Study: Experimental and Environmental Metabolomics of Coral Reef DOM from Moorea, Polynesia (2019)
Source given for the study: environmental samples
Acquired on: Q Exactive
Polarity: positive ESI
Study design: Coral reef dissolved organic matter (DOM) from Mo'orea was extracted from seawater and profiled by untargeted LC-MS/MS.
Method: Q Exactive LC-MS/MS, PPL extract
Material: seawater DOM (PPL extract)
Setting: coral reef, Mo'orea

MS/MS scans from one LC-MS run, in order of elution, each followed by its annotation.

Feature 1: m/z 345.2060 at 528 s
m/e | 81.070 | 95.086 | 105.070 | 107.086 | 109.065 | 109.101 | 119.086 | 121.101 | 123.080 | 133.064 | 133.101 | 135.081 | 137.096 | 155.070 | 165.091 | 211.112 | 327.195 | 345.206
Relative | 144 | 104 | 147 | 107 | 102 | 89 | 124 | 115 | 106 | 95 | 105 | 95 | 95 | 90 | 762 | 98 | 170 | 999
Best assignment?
Composition C21H29O4+; not identified further.
Peaks: m/z 81.070 C6H9+; m/z 95.086 C7H11+; m/z 105.070 C8H9+; m/z 107.086 C8H11+; m/z 109.065 C7H9O+; m/z 109.101 C8H13+; m/z 119.086 C9H11+; m/z 121.101 C9H13+; m/z 123.080 C8H11O+; m/z 133.064 C9H9O+; m/z 133.101 C10H13+; m/z 135.081 C9H11O+; m/z 137.096 C9H13O+; m/z 155.070 C8H11O3+ (C13H18O lost); m/z 165.091 C10H13O2+ (C11H16O2 lost); m/z 211.112 C15H15O+ (C6H14O3 lost); m/z 327.195 C21H27O3+ (H2O lost); m/z 345.206 C21H29O4+ (precursor)

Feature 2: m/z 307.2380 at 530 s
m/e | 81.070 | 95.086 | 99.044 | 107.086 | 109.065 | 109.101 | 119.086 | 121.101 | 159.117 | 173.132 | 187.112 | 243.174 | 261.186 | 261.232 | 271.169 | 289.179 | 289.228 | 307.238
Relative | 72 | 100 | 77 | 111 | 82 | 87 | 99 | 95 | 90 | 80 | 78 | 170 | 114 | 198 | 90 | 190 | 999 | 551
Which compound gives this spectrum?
C18H31N2O2+; most likely C18H30N2O2 as [M+H]+. No structure assigned.
Peaks: m/z 81.070 C6H9+; m/z 95.086 C7H11+; m/z 99.044 C5H7O2+; m/z 107.086 C8H11+; m/z 109.065 C7H9O+ (C11H22N2O lost); m/z 109.101 C8H13+ (C10H18N2O2 lost); m/z 119.086 C9H11+ (C9H20N2O2 lost); m/z 121.101 C9H13+ (C9H18N2O2 lost); m/z 159.117 C12H15+ (C6H16N2O2 lost); m/z 173.132 C13H17+ (C5H14N2O2 lost); m/z 243.174 C17H23O+ (CH8N2O lost); m/z 261.232 C17H29N2+ (CH2O2 lost); m/z 289.228 C18H29N2O+ (H2O lost); m/z 307.238 C18H31N2O2+ (precursor)

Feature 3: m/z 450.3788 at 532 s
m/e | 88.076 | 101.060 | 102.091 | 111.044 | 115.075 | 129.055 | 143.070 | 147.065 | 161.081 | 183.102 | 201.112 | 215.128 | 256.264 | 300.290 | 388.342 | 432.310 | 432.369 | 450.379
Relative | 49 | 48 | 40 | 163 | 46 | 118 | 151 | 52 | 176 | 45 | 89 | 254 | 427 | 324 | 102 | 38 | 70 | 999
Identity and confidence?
Composition C24H52NO6+; not identified further.
Peaks: m/z 88.076 C4H10NO+; m/z 101.060 C5H9O2+; m/z 102.091 C5H12NO+; m/z 111.044 C6H7O2+; m/z 115.075 C6H11O2+; m/z 129.055 C6H9O3+; m/z 143.070 C7H11O3+; m/z 147.065 C6H11O4+; m/z 161.081 C7H13O4+; m/z 183.102 C10H15O3+; m/z 201.112 C10H17O4+; m/z 215.128 C11H19O4+; m/z 256.264 C16H34NO+ (C8H18O5 lost); m/z 300.290 C18H38NO2+ (C6H14O4 lost); m/z 388.342 C22H46NO4+ (C2H6O2 lost); m/z 432.369 C24H50NO5+ (H2O lost); m/z 450.379 C24H52NO6+ (precursor)

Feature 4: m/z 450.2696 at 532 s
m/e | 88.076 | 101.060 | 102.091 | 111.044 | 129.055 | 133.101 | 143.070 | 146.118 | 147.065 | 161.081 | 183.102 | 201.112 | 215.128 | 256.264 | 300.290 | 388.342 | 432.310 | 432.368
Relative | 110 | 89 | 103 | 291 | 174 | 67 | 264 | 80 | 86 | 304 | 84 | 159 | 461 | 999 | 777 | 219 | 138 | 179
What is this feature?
Composition C21H40NO9+; not identified further.
Peaks: m/z 101.060 C5H9O2+; m/z 111.044 C6H7O2+; m/z 129.055 C6H9O3+; m/z 133.101 C10H13+; m/z 143.070 C7H11O3+; m/z 147.065 C6H11O4+; m/z 161.081 C7H13O4+; m/z 183.102 C10H15O3+; m/z 201.112 C10H17O4+; m/z 215.128 C11H19O4+; m/z 256.264 C16H34NO+ (C5H6O8 lost); m/z 300.290 C18H38NO2+ (C3H2O7 lost)

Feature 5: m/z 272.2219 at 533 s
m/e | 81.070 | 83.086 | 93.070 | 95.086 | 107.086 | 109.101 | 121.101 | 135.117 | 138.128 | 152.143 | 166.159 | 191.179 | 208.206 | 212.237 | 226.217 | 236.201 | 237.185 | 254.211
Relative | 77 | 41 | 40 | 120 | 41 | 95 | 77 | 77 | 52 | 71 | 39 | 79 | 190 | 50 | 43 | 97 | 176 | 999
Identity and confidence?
C15H30NO3+; most likely C15H29NO3 as [M+H]+. No structure assigned.
Possible structures for C15H29NO3 [M+H]+ (probability): 15-amino-15-oxopentadecanoic acid, NC(=O)CCCCCCCCCCCCCC(=O)O (in silico) 16%; other 84%
Peaks: m/z 81.070 C6H9+ (C9H21NO3 lost); m/z 83.086 C6H11+ (C9H19NO3 lost); m/z 93.070 C7H9+ (C8H21NO3 lost); m/z 95.086 C7H11+ (C8H19NO3 lost); m/z 107.086 C8H11+ (C7H19NO3 lost); m/z 109.101 C8H13+ (C7H17NO3 lost); m/z 121.101 C9H13+ (C6H17NO3 lost); m/z 135.117 C10H15+ (C5H15NO3 lost); m/z 138.128 C9H16N+ (C6H14O3 lost); m/z 152.143 C10H18N+ (C5H12O3 lost); m/z 191.179 C14H23+ (CH7NO3 lost); m/z 208.206 C14H26N+ (CH2O2 + H2O lost); m/z 226.217 C14H28NO+ (CH2O2 lost); m/z 236.201 C15H26NO+ (2 H2O lost); m/z 237.185 C15H25O2+ (H2O + NH3 lost); m/z 254.211 C15H28NO2+ (H2O lost)
